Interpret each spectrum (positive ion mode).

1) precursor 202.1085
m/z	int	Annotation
79.0295	4	C4H3N2+
93.0451	7	C5H5N2+
95.0608	5	C5H7N2+
120.0558	17	C6H6N3+
121.0642	5
122.0715	6	C6H8N3+
134.0712	10	C7H8N3+
135.0663	7	C6H7N4+
136.0869	7	C7H10N3+
161.0820	100	C8H9N4+
162.0878	12
163.0978	7	C8H11N4+
175.0976	7	C9H11N4+
179.0925	11
202.1085	35	C10H12N5+ precursor
Identity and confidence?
The ion is C10H12N5+. Observed at 6.4 min.

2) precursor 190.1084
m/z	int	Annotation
80.0500	15	C5H6N+
81.0453	7	C4H5N2+
83.0610	5	C4H7N2+
95.0607	6	C5H7N2+
107.0607	17	C6H7N2+
108.0560	17	C5H6N3+
109.0763	10	C6H9N2+
110.0716	21	C5H8N3+
111.0794	11
112.0874	4	C5H10N3+
122.0714	14	C6H8N3+
124.0870	18	C6H10N3+
133.0760	4
134.0711	6	C7H8N3+
136.0868	6	C7H10N3+
147.0663	5	C7H7N4+
148.0866	27	C8H10N3+
149.0819	100	C7H9N4+
150.0892	15	C7H10N4+•
150.1024	10	C8H12N3+
151.0973	9	C7H11N4+
163.0974	12	C8H11N4+
173.0819	15	C9H9N4+
175.0974	7
190.1083	42	C9H12N5+ precursor
Annotation?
The ion is C9H12N5+. Observed at 6.4 min.

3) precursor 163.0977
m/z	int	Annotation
81.0453	35	C4H5N2+
82.0530	28
83.0609	12	C4H7N2+
95.0608	16	C5H7N2+
97.0764	13	C5H9N2+
98.0717	4	C4H8N3+
105.0339	5
107.0607	6	C6H7N2+
109.0762	4	C6H9N2+
110.0716	4	C5H8N3+
113.9638	6
120.0558	6	C6H6N3+
121.0636	7
121.0761	10	C7H9N2+
122.0714	94	C6H8N3+
123.0666	7	C5H7N4+
123.0791	33	C6H9N3+•
123.0918	6	C7H11N2+
124.0874	13	C6H10N3+
136.0868	38	C7H10N3+
140.0818	10
146.0711	6	C8H8N3+
148.0864	8
163.0976	100	C8H11N4+ precursor
Best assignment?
The ion is C8H11N4+. Observed at 6.5 min.

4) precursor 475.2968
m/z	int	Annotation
251.0464	79	C12H12O4P+
252.0498	12
307.1087	69	C16H20O4P+
308.1129	14
363.1290	5
363.1713	100	C20H28O4P+
364.1746	26
419.2335	15	C24H36O4P+
420.2370	6
Best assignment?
Likely formula C28H43O4P ([M+H]+, ion C28H44O4P+). Class: Organic phosphoric acids and derivatives. Observed at 6.5 min.
Structure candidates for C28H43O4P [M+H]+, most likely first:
- bis(2,4-ditert-butylphenyl) hydrogen phosphate, CC(C)(C)c1ccc(OP(=O)(O)Oc2ccc(C(C)(C)C)cc2C(C)(C)C)c(C(C)(C)C)c1, p=0.30
- bis(2,6-ditert-butylphenyl) hydrogen phosphate, CC(C)(C)c1cccc(C(C)(C)C)c1OP(=O)(O)Oc1c(C(C)(C)C)cccc1C(C)(C)C, p=0.07
- CC(C)(C)CC(C)(C)c1ccc(OP(=O)(O)Oc2ccc(C(C)(C)CC(C)(C)C)cc2)cc1, p=0.04
- bis(3,5-ditert-butylphenyl) hydrogen phosphate, CC(C)(C)c1cc(OP(=O)(O)Oc2cc(C(C)(C)C)cc(C(C)(C)C)c2)cc(C(C)(C)C)c1, p=0.03
- not listed, p=0.56

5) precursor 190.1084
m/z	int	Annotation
80.0500	13	C5H6N+
81.0452	5	C4H5N2+
83.0609	5	C4H7N2+
95.0607	6	C5H7N2+
97.0763	5	C5H9N2+
107.0607	16	C6H7N2+
108.0560	16	C5H6N3+
109.0762	12	C6H9N2+
110.0715	22	C5H8N3+
111.0795	12
112.0874	5	C5H10N3+
122.0714	15	C6H8N3+
124.0870	14	C6H10N3+
132.0555	4	C7H6N3+
133.0758	4
134.0714	6	C7H8N3+
136.0869	6	C7H10N3+
148.0866	26	C8H10N3+
149.0820	100	C7H9N4+
150.0892	16	C7H10N4+•
150.1024	10	C8H12N3+
151.0974	10	C7H11N4+
163.0976	14	C8H11N4+
173.0820	14	C9H9N4+
175.0976	7
190.1084	47	C9H12N5+ precursor
Identity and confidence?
The ion is C9H12N5+. Observed at 6.5 min.

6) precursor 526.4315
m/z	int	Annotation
79.0605	5
79.0660	5
81.0708	4	C6H9+
85.0769	7
85.1024	17
87.0447	59	C4H7O2+
87.0923	5
89.0601	100
97.0656	5	C6H9O+
99.0820	21
101.0965	5	C6H13O+
108.0873	26
112.0888	5
115.0754	38	C6H11O2+
117.0913	76	C6H13O2+
133.0859	66
157.1233	10	C9H17O2+
175.1351	32	C12H17N+•
177.1134	11
188.0365	5
233.1785	26	C15H23NO+•
253.1224	5
291.2207	7
327.2055	11
447.3521	7
493.3072	5
Best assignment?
The ion is C27H60NO8+. Class: Organooxygen compounds. Observed at 6.6 min.

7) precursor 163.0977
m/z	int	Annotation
81.0453	33	C4H5N2+
82.0531	25
83.0609	14	C4H7N2+
95.0608	15	C5H7N2+
97.0764	13	C5H9N2+
98.0716	5	C4H8N3+
105.0339	4
107.0606	5	C6H7N2+
109.0763	4	C6H9N2+
110.0717	4	C5H8N3+
113.9640	6
120.0558	7	C6H6N3+
121.0635	6
121.0761	10	C7H9N2+
122.0715	90	C6H8N3+
123.0667	6	C5H7N4+
123.0791	32	C6H9N3+•
123.0916	5	C7H11N2+
124.0874	12	C6H10N3+
136.0869	36	C7H10N3+
140.0817	9
146.0711	7	C8H8N3+
148.0866	7
163.0977	100	C8H11N4+ precursor
What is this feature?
The ion is C8H11N4+. Observed at 6.6 min.

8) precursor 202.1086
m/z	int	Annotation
79.0296	5	C4H3N2+
93.0451	6	C5H5N2+
95.0608	5	C5H7N2+
120.0558	20	C6H6N3+
121.0639	6
122.0715	6	C6H8N3+
134.0713	8	C7H8N3+
135.0664	6	C6H7N4+
136.0867	5	C7H10N3+
161.0820	100	C8H9N4+
162.0876	11
163.0979	7	C8H11N4+
175.0976	7	C9H11N4+
179.0925	11
202.1084	31	C10H12N5+ precursor
Best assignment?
The ion is C10H12N5+. Observed at 6.6 min.

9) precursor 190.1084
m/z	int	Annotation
80.0500	14	C5H6N+
81.0453	6	C4H5N2+
83.0609	5	C4H7N2+
95.0608	6	C5H7N2+
97.0764	4	C5H9N2+
107.0607	17	C6H7N2+
108.0561	14	C5H6N3+
109.0763	12	C6H9N2+
110.0715	23	C5H8N3+
111.0794	11
112.0873	4	C5H10N3+
122.0714	14	C6H8N3+
124.0870	15	C6H10N3+
132.0556	4	C7H6N3+
134.0712	7	C7H8N3+
136.0867	6	C7H10N3+
148.0867	27	C8H10N3+
149.0820	100	C7H9N4+
150.0890	15
150.1023	11	C8H12N3+
151.0981	11	C7H11N4+
163.0975	12	C8H11N4+
173.0820	15	C9H9N4+
175.0975	7
190.1083	43	C9H12N5+ precursor
What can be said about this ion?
The ion is C9H12N5+. Observed at 6.6 min.

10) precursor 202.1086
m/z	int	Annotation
79.0296	5	C4H3N2+
93.0452	6	C5H5N2+
120.0558	19	C6H6N3+
121.0643	5
122.0716	6	C6H8N3+
134.0713	8	C7H8N3+
135.0664	6	C6H7N4+
136.0869	6	C7H10N3+
161.0821	100	C8H9N4+
162.0876	10
163.0979	6	C8H11N4+
175.0978	7	C9H11N4+
179.0926	11
202.1085	33	C10H12N5+ precursor
Annotation?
The ion is C10H12N5+. Observed at 6.7 min.

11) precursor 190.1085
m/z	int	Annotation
80.0500	14	C5H6N+
81.0453	5	C4H5N2+
83.0610	6	C4H7N2+
95.0608	5	C5H7N2+
107.0607	16	C6H7N2+
108.0560	15	C5H6N3+
109.0762	12	C6H9N2+
110.0716	22	C5H8N3+
111.0795	10
112.0875	4	C5H10N3+
122.0714	14	C6H8N3+
124.0870	15	C6H10N3+
133.0759	5
134.0714	5	C7H8N3+
136.0869	6	C7H10N3+
148.0867	26	C8H10N3+
149.0820	100	C7H9N4+
150.0890	15
150.1024	10	C8H12N3+
151.0973	9	C7H11N4+
163.0976	12	C8H11N4+
173.0820	15	C9H9N4+
175.0975	8
190.1084	39	C9H12N5+ precursor
Identity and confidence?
The ion is C9H12N5+. Observed at 6.7 min.

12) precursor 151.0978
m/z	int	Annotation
82.0657	5	C5H8N+
83.0609	13	C4H7N2+
84.0561	6	C3H6N3+
85.0765	6	C4H9N2+
88.0048	13
93.0452	5	C5H5N2+
95.0608	10	C5H7N2+
97.0099	7
97.0765	9	C5H9N2+
107.0607	5	C6H7N2+
109.0764	22	C6H9N2+
110.0716	75	C5H8N3+
111.0795	100
111.0912	20	C6H11N2+
112.0876	33	C5H10N3+
122.0715	9	C6H8N3+
124.0871	22	C6H10N3+
134.0713	15	C7H8N3+
135.0915	6
136.0869	11
151.0977	96	C7H11N4+ precursor
Identity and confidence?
The ion is C7H11N4+. Observed at 6.8 min.

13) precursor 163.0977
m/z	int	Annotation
81.0453	35	C4H5N2+
82.0531	30
83.0609	13	C4H7N2+
95.0608	16	C5H7N2+
97.0764	13	C5H9N2+
98.0717	5	C4H8N3+
105.0339	4
107.0606	5	C6H7N2+
109.0763	4	C6H9N2+
110.0716	4	C5H8N3+
113.9638	5
120.0558	4	C6H6N3+
121.0635	8
121.0762	10	C7H9N2+
122.0715	100	C6H8N3+
123.0666	7	C5H7N4+
123.0791	33	C6H9N3+•
123.0918	6	C7H11N2+
124.0875	12	C6H10N3+
136.0869	39	C7H10N3+
140.0817	12
146.0713	7	C8H8N3+
148.0866	8
163.0977	100	C8H11N4+ precursor
Best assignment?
The ion is C8H11N4+. Observed at 6.8 min.

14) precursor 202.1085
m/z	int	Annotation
79.0296	5	C4H3N2+
93.0452	6	C5H5N2+
120.0558	18	C6H6N3+
121.0642	5
134.0712	7	C7H8N3+
135.0664	4	C6H7N4+
136.0867	4	C7H10N3+
161.0821	100	C8H9N4+
162.0870	10
163.0979	5	C8H11N4+
175.0977	5	C9H11N4+
179.0926	11
202.1086	27	C10H12N5+ precursor
Identity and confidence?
The ion is C10H12N5+. Observed at 6.8 min.

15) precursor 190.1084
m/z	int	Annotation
80.0500	14	C5H6N+
81.0453	5	C4H5N2+
83.0609	4	C4H7N2+
95.0607	5	C5H7N2+
107.0607	17	C6H7N2+
108.0560	14	C5H6N3+
109.0763	10	C6H9N2+
110.0716	20	C5H8N3+
111.0794	10
112.0873	4	C5H10N3+
122.0714	11	C6H8N3+
124.0871	13	C6H10N3+
132.0557	4	C7H6N3+
134.0712	6	C7H8N3+
136.0869	4	C7H10N3+
148.0867	26	C8H10N3+
149.0820	100	C7H9N4+
150.0890	14
150.1024	8	C8H12N3+
151.0975	9	C7H11N4+
163.0977	11	C8H11N4+
173.0820	13	C9H9N4+
175.0979	6
190.1084	38	C9H12N5+ precursor
What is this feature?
The ion is C9H12N5+. Observed at 6.8 min.

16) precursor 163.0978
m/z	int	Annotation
81.0453	30	C4H5N2+
82.0531	25
83.0609	13	C4H7N2+
95.0608	15	C5H7N2+
97.0764	11	C5H9N2+
98.0716	4	C4H8N3+
107.0607	6	C6H7N2+
109.0762	5	C6H9N2+
110.0716	4	C5H8N3+
113.9638	5
120.0559	6	C6H6N3+
121.0636	7
121.0762	9	C7H9N2+
122.0714	92	C6H8N3+
123.0667	7	C5H7N4+
123.0791	32	C6H9N3+•
123.0919	6	C7H11N2+
124.0869	11	C6H10N3+
136.0869	36	C7H10N3+
140.0818	10
146.0712	7	C8H8N3+
148.0866	7
163.0977	100	C8H11N4+ precursor
Best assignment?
The ion is C8H11N4+. Observed at 6.9 min.

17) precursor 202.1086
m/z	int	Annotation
79.0297	5	C4H3N2+
93.0452	8	C5H5N2+
95.0608	5	C5H7N2+
120.0558	19	C6H6N3+
121.0643	5
122.0715	5	C6H8N3+
134.0713	10	C7H8N3+
135.0665	7	C6H7N4+
136.0869	6	C7H10N3+
161.0821	100	C8H9N4+
162.0875	12
163.0978	7	C8H11N4+
175.0977	8	C9H11N4+
179.0927	12
202.1086	36	C10H12N5+ precursor
Best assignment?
The ion is C10H12N5+. Observed at 6.9 min.

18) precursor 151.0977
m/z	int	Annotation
82.0657	5	C5H8N+
83.0609	13	C4H7N2+
84.0562	6	C3H6N3+
85.0766	6	C4H9N2+
88.0047	12
93.0451	5	C5H5N2+
95.0608	11	C5H7N2+
97.0099	6
97.0764	8	C5H9N2+
107.0607	5	C6H7N2+
109.0764	22	C6H9N2+
110.0716	74	C5H8N3+
111.0795	100
111.0911	19	C6H11N2+
112.0876	30	C5H10N3+
122.0715	8	C6H8N3+
124.0870	21	C6H10N3+
134.0712	14	C7H8N3+
135.0915	7
136.0868	12
151.0977	96	C7H11N4+ precursor
Annotation?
The ion is C7H11N4+. Observed at 6.9 min.

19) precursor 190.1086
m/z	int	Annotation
80.0501	14	C5H6N+
81.0453	7	C4H5N2+
83.0610	6	C4H7N2+
95.0607	6	C5H7N2+
107.0607	19	C6H7N2+
108.0561	15	C5H6N3+
109.0764	12	C6H9N2+
110.0716	24	C5H8N3+
111.0796	11
112.0873	6	C5H10N3+
122.0715	15	C6H8N3+
124.0871	14	C6H10N3+
133.0760	5
134.0714	8	C7H8N3+
136.0868	6	C7H10N3+
148.0868	30	C8H10N3+
149.0821	100	C7H9N4+
150.0893	17	C7H10N4+•
150.1025	11	C8H12N3+
151.0975	11	C7H11N4+
163.0977	14	C8H11N4+
173.0822	15	C9H9N4+
175.0979	7
190.1085	46	C9H12N5+ precursor
Which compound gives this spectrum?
The ion is C9H12N5+. Observed at 6.9 min.

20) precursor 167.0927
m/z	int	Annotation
109.0763	4	C6H9N2+
124.0871	11	C6H10N3+
125.0823	100	C5H9N4+
126.0861	6
150.1025	6
167.0925	14	C7H11N4O+ precursor
Annotation?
Likely formula C7H10N4O ([M+H]+, ion C7H11N4O+). Observed at 7.0 min.
Structure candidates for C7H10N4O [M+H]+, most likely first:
- CC(=O)Nc1nc(C)nc(C)n1 (in silico), p=0.06
- CC(=O)Nc1nnc(C)c(C)n1 (in silico), p=0.05
- N-[6-(methylamino)pyrimidin-4-yl]acetamide, CNc1cc(NC(C)=O)ncn1, p=0.04
- not listed, p=0.85

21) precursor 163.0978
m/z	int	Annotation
80.0375	4
81.0453	32	C4H5N2+
82.0531	27
83.0609	14	C4H7N2+
95.0608	15	C5H7N2+
97.0764	12	C5H9N2+
98.0717	4	C4H8N3+
107.0606	6	C6H7N2+
109.0762	4	C6H9N2+
110.0716	4	C5H8N3+
113.9639	5
120.0559	5	C6H6N3+
121.0636	6
121.0762	9	C7H9N2+
122.0715	92	C6H8N3+
123.0667	6	C5H7N4+
123.0791	31	C6H9N3+•
123.0919	5	C7H11N2+
124.0875	11	C6H10N3+
136.0869	36	C7H10N3+
140.0817	10
146.0711	6	C8H8N3+
148.0866	9
163.0977	100	C8H11N4+ precursor
Identity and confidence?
The ion is C8H11N4+. Observed at 7.0 min.

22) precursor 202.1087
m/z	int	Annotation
79.0297	5	C4H3N2+
93.0452	6	C5H5N2+
95.0608	5	C5H7N2+
120.0558	17	C6H6N3+
121.0644	5
122.0715	6	C6H8N3+
134.0713	9	C7H8N3+
135.0663	5	C6H7N4+
136.0869	7	C7H10N3+
161.0820	100	C8H9N4+
162.0876	11
163.0975	6	C8H11N4+
175.0977	7	C9H11N4+
179.0926	11
202.1086	32	C10H12N5+ precursor
Which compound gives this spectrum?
The ion is C10H12N5+. Observed at 7.0 min.

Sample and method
Organism or sample type: Homo sapiens
Acquired on: Q Exactive
Study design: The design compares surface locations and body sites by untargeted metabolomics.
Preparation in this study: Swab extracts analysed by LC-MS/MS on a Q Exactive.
Sample: material: skin swab
Title: MS Human habitat Group 3
MassIVE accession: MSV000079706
